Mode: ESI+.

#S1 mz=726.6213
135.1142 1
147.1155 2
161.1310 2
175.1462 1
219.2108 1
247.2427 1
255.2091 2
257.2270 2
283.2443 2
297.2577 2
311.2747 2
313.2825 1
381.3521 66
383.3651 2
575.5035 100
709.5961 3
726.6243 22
The ion is C50H80NO2+. Likely class: Steroids and steroid derivatives. Retention 627 s.
Peak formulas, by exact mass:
726.6243 C50H80NO2+ precursor
381.3521 C28H45+

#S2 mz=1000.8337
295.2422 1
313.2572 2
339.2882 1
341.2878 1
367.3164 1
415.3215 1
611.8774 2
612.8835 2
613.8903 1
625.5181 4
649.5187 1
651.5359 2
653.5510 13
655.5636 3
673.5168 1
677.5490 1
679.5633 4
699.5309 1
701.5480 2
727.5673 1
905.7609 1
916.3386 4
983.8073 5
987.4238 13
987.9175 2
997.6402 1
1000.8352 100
triacylglycerol; TG 62:10; C65H106O6; [M+NH4]+. Retention 631 s.
Peak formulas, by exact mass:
1000.8352 C65H110NO6+ precursor
983.8073 C65H107O6+
905.7609 C59H101O6+
727.5673 C49H75O4+
701.5480 C47H73O4+
699.5309 C47H71O4+
679.5633 C45H75O4+
677.5490 C45H73O4+
673.5168 C45H69O4+
655.5636 C43H75O4+
653.5510 C43H73O4+
651.5359 C43H71O4+
649.5187 C43H69O4+
625.5181 C41H69O4+
415.3215 C27H43O3+
367.3164 C23H43O3+
339.2882 C21H39O3+
295.2422 C22H31+

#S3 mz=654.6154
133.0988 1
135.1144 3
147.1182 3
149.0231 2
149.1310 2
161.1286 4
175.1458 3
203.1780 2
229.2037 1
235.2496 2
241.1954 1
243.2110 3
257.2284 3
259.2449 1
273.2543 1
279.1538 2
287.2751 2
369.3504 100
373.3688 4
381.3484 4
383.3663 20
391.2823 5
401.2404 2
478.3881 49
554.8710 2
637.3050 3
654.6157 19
Fragments are those of a cholesteryl ester. Mass fits CE 17:1, C44H76O2, as [M+NH4]+. Retention 653 s.
Peak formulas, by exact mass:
654.6157 C44H80NO2+ precursor
383.3663 C28H47+
369.3504 C27H45+

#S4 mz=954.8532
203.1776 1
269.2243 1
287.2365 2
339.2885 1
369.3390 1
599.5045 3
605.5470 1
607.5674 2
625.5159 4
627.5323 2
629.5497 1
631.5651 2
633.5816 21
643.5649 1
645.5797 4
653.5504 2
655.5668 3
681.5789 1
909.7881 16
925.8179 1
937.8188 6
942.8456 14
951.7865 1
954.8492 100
The ion is C61H112NO6+. Likely class: Glycerolipids. Retention 654 s.
Peak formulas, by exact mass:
954.8492 C61H112NO6+ precursor
937.8188 C61H109O6+
925.8179 C60H109O6+
909.7881 C59H105O6+
655.5668 C43H75O4+
653.5504 C43H73O4+
645.5797 C42H77O4+
633.5816 C41H77O4+
631.5651 C41H75O4+
627.5323 C41H71O4+
625.5159 C41H69O4+
607.5674 C39H75O4+
605.5470 C39H73O4+
599.5045 C39H67O4+
339.2885 C21H39O3+
287.2365 C20H31O+
269.2243 C20H29+

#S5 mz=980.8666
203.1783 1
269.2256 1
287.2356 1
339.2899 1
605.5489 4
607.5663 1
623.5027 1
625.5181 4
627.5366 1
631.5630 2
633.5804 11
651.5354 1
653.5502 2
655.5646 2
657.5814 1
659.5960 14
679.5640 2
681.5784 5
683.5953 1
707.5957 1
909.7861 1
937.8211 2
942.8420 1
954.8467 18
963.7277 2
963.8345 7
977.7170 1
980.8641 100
The ion is C63H114NO6+. Likely class: Glycerolipids. Retention 654 s.
Peak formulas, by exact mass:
980.8641 C63H114NO6+ precursor
963.8345 C63H111O6+
954.8467 C61H112NO6+
942.8420 C60H112NO6+
937.8211 C61H109O6+
909.7861 C59H105O6+
707.5957 C47H79O4+
683.5953 C45H79O4+
681.5784 C45H77O4+
679.5640 C45H75O4+
659.5960 C43H79O4+
657.5814 C43H77O4+
655.5646 C43H75O4+
653.5502 C43H73O4+
651.5354 C43H71O4+
633.5804 C41H77O4+
631.5630 C41H75O4+
627.5366 C41H71O4+
625.5181 C41H69O4+
623.5027 C41H67O4+
605.5489 C39H73O4+
339.2899 C21H39O3+
287.2356 C20H31O+
269.2256 C20H29+
203.1783 C15H23+

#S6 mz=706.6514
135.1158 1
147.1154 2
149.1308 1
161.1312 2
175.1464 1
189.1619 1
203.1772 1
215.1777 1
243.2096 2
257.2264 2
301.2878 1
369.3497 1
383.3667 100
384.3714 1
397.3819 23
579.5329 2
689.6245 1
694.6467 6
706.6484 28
[M+NH4]+ of C48H80O2: SE 29:1/19:3, CCC=CCC=CCC=CCCCCCCCCC(=O)OC1CCC2(C)C(=CCC3C2CCC2(C)C(C(C)CCC(CC)C(C)C)CCC32)C1, or an isomer much like it. Likely class: Steroids and steroid derivatives. Retention 658 s.
Peak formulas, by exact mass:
706.6484 C48H84NO2+ precursor
397.3819 C29H49+
383.3667 C28H47+
Possible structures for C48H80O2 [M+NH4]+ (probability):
CCCCCC=CCC=CCC=CCC=CCCCC(=O)OC1CCC2(C)C(CCC3C2CCC2(C)C(C(C)CCC(C)C(C)C)CCC32)C1 (19%)
SE 29:1/19:3, CCC=CCC=CCC=CCCCCCCCCC(=O)OC1CCC2(C)C(=CCC3C2CCC2(C)C(C(C)CCC(CC)C(C)C)CCC32)C1 (16%)
other (65%)

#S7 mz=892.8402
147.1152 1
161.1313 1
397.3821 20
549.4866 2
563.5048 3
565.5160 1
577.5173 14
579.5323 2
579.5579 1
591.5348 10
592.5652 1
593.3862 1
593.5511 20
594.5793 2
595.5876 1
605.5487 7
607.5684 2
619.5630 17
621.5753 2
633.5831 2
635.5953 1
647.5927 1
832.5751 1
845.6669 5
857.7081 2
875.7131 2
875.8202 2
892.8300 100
Likely formula C56H106O6 ([M+NH4]+, ion C56H110NO6+). Likely class: Glycerolipids. Retention 661 s.
Peak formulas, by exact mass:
892.8300 C56H110NO6+ precursor
647.5927 C42H79O4+
635.5953 C41H79O4+
633.5831 C41H77O4+
621.5753 C40H77O4+
619.5630 C40H75O4+
607.5684 C39H75O4+
605.5487 C39H73O4+
594.5793 C38H76NO3+
593.5511 C38H73O4+
592.5652 C38H74NO3+
591.5348 C38H71O4+
579.5323 C37H71O4+
577.5173 C37H69O4+
565.5160 C36H69O4+
563.5048 C36H67O4+
549.4866 C35H65O4+
397.3821 C29H49+
161.1313 C12H17+

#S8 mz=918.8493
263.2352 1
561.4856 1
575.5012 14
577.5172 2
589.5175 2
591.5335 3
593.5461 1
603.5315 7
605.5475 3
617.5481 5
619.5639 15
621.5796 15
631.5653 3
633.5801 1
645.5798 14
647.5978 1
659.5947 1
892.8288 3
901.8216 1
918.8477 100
The ion is C58H112NO6+. Likely class: Glycerolipids. Retention 662 s.
Peak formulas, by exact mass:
918.8477 C58H112NO6+ precursor
901.8216 C58H109O6+
892.8288 C56H110NO6+
647.5978 C42H79O4+
645.5798 C42H77O4+
633.5801 C41H77O4+
631.5653 C41H75O4+
621.5796 C40H77O4+
619.5639 C40H75O4+
617.5481 C40H73O4+
605.5475 C39H73O4+
603.5315 C39H71O4+
593.5461 C38H73O4+
591.5335 C38H71O4+
589.5175 C38H69O4+
577.5172 C37H69O4+
575.5012 C37H67O4+
561.4856 C36H65O4+

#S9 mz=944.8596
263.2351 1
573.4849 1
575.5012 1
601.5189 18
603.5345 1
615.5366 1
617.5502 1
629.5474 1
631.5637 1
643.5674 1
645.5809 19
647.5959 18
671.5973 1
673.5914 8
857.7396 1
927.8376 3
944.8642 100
triacylglycerol; TG 57:3; C60H110O6; [M+NH4]+. Sum composition; the individual chains are not resolved. Retention 664 s.
Peak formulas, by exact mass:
944.8642 C60H114NO6+ precursor
927.8376 C60H111O6+
671.5973 C44H79O4+
647.5959 C42H79O4+
645.5809 C42H77O4+
631.5637 C41H75O4+
629.5474 C41H73O4+
617.5502 C40H73O4+
603.5345 C39H71O4+
601.5189 C39H69O4+
575.5012 C37H67O4+
573.4849 C37H65O4+

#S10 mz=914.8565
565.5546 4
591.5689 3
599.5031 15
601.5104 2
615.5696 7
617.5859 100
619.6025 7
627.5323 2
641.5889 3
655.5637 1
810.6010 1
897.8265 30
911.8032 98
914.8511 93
Tentative composition C59H112NO5+. Retention 668 s.
Peak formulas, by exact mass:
914.8511 C59H112NO5+ precursor
897.8265 C59H109O5+
619.6025 C41H79O3+
617.5859 C41H77O3+
615.5696 C41H75O3+

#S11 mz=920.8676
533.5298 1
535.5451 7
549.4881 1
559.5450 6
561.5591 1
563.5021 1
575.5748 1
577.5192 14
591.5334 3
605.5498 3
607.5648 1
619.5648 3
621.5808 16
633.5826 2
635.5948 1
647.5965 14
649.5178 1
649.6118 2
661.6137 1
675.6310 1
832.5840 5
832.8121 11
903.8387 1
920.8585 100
The ion is C58H114NO6+. Likely class: Glycerolipids. Retention 675 s.
Peak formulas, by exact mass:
920.8585 C58H114NO6+ precursor
903.8387 C58H111O6+
832.8121 C54H106NO4+
661.6137 C43H81O4+
649.6118 C42H81O4+
647.5965 C42H79O4+
633.5826 C41H77O4+
621.5808 C40H77O4+
619.5648 C40H75O4+
607.5648 C39H75O4+
605.5498 C39H73O4+
591.5334 C38H71O4+
577.5192 C37H69O4+
575.5748 C39H75O2+
563.5021 C36H67O4+
561.5591 C38H73O2+
559.5450 C38H71O2+
549.4881 C35H65O4+
535.5451 C36H71O2+

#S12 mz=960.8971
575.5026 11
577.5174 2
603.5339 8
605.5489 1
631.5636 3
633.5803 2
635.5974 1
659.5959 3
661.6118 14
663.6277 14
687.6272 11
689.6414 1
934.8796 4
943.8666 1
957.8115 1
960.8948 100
The ion is C61H118NO6+. Likely class: Glycerolipids. Retention 684 s.
Peak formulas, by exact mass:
960.8948 C61H118NO6+ precursor
943.8666 C61H115O6+
934.8796 C59H116NO6+
689.6414 C45H85O4+
687.6272 C45H83O4+
663.6277 C43H83O4+
661.6118 C43H81O4+
659.5959 C43H79O4+
635.5974 C41H79O4+
633.5803 C41H77O4+
631.5636 C41H75O4+
605.5489 C39H73O4+
603.5339 C39H71O4+
577.5174 C37H69O4+
575.5026 C37H67O4+

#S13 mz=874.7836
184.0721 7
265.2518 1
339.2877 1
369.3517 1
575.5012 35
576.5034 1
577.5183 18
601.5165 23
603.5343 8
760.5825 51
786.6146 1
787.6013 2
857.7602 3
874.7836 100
[M+NH4]+ of TG 52:3, C55H100O6 (rule-based lipid annotation). Only the total of carbons and double bonds is known. Retention 686 s.
Peak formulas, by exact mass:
874.7836 C55H104NO6+ precursor
857.7602 C55H101O6+
603.5343 C39H71O4+
601.5165 C39H69O4+
577.5183 C37H69O4+
575.5012 C37H67O4+

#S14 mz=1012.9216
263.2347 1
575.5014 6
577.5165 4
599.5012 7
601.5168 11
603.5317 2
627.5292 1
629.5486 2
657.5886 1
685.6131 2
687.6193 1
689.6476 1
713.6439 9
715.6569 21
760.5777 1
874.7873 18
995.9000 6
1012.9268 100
The ion is C65H122NO6+. Likely class: Glycerolipids. Retention 687 s.
Peak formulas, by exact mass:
1012.9268 C65H122NO6+ precursor
995.9000 C65H119O6+
874.7873 C55H104NO6+
715.6569 C47H87O4+
713.6439 C47H85O4+
685.6131 C45H81O4+
629.5486 C41H73O4+
603.5317 C39H71O4+
601.5168 C39H69O4+
599.5012 C39H67O4+
577.5165 C37H69O4+
575.5014 C37H67O4+

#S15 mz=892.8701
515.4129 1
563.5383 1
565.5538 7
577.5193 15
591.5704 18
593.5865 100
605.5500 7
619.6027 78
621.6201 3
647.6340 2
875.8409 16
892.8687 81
The ion is C57H114NO5+. Likely class: Glycerolipids. Retention 692 s.
Peak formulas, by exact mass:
892.8687 C57H114NO5+ precursor
875.8409 C57H111O5+
619.6027 C41H79O3+
593.5865 C39H77O3+
591.5704 C39H75O3+
565.5538 C37H73O3+

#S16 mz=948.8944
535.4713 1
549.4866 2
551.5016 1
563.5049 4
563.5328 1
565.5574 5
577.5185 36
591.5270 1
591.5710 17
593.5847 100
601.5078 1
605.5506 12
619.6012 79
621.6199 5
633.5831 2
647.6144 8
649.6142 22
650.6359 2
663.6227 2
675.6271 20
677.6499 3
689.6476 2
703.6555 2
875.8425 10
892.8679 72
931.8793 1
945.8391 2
The ion is C60H118NO6+. Likely class: Glycerolipids. Retention 692 s.
Peak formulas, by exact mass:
892.8679 C57H114NO5+
875.8425 C57H111O5+
675.6271 C44H83O4+
649.6142 C42H81O4+
621.6199 C41H81O3+
619.6012 C41H79O3+
605.5506 C39H73O4+
593.5847 C39H77O3+
591.5710 C39H75O3+
577.5185 C37H69O4+
565.5574 C37H73O3+

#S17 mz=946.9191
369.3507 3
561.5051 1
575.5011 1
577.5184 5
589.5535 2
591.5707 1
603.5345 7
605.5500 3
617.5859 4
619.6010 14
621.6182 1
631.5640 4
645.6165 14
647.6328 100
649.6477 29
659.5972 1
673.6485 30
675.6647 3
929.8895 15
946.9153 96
Tentative composition C61H120NO5+. Retention 713 s.
Peak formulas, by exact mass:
946.9153 C61H120NO5+ precursor
929.8895 C61H117O5+
673.6485 C45H85O3+
649.6477 C43H85O3+
647.6328 C43H83O3+
645.6165 C43H81O3+
619.6010 C41H79O3+
577.5184 C37H69O4+

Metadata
Species: Mus musculus
Sample: time: 10 months; treatment: maternal control diet plus BPA; material: plasma
Data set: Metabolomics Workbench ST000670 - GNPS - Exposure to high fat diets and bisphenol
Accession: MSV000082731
